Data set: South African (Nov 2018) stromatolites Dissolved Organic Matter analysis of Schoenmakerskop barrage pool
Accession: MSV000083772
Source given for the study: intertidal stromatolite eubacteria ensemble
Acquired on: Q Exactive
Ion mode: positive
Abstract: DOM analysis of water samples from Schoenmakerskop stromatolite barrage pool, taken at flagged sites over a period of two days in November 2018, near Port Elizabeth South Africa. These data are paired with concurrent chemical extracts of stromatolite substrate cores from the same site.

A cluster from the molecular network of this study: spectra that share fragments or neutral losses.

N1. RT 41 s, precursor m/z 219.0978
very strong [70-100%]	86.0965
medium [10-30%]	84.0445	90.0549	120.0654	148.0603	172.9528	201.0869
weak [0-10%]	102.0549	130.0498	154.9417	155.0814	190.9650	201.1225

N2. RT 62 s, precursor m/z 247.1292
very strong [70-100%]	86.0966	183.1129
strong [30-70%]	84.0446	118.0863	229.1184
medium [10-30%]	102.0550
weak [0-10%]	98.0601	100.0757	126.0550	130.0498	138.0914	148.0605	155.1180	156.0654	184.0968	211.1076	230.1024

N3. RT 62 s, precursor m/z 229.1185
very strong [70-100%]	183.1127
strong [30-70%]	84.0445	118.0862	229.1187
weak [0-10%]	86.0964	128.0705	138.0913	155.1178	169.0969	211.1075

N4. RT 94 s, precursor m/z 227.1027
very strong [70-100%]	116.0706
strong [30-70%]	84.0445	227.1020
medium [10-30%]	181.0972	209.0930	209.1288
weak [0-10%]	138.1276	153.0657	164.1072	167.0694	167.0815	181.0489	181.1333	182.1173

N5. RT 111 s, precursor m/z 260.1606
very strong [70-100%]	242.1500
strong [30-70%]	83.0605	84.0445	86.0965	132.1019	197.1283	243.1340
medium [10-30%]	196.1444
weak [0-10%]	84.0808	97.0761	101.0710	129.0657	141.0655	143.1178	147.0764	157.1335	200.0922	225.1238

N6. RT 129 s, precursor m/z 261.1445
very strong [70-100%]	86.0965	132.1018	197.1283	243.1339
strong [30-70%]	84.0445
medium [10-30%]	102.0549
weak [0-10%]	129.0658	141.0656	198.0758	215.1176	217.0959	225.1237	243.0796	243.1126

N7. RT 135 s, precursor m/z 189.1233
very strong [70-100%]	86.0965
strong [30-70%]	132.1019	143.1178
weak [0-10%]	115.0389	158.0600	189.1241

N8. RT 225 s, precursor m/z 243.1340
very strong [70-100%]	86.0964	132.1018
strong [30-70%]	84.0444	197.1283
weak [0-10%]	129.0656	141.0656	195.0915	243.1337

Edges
N2 = N3 +H2O (18.0107)
N8 = N3 +CH2 (14.0155)
N3 = N4 +H2 (2.0158)
N6 = N2 +CH2 (14.0153)
N2 = N1 +C2H4 (28.0314)
N8 = N7 +C3H2O (54.0107)
N6 = N5 +O -HN (0.9839)

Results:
N3: C10H16N2O4, [M+H]+: Pyroglutamylvaline or an isomer (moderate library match). CC(C)C(NC(=O)C1CCC(=O)N1)C(=O)O. Compound class: Organic acids and derivatives > Carboxylic acids and derivatives.
N2: Likely formula C10H18N2O5 ([M+H]+, ion C10H19N2O5+). Likely class: Carboxylic acids and derivatives.
N8: Main product ions: 132.1018 C6H14NO2+, 86.0964 C5H12N+, 84.0444 C4H6NO+. Likely formula C11H18N2O4 ([M+H]+, ion C11H19N2O4+).
N4: Likely formula C10H14N2O4 ([M+H]+, ion C10H15N2O4+). Likely class: Carboxylic acids and derivatives.
N6: Composition C11H21N2O5+; not identified further. Likely class: Carboxylic acids and derivatives.
N1: Likely formula C8H14N2O5 ([M+H]+, ion C8H15N2O5+).
N7: Likely formula C8H16N2O3 ([M+H]+, ion C8H17N2O3+).
N5: Likely formula C11H21N3O4 ([M+H]+, ion C11H22N3O4+). Likely class: Carboxylic acids and derivatives.
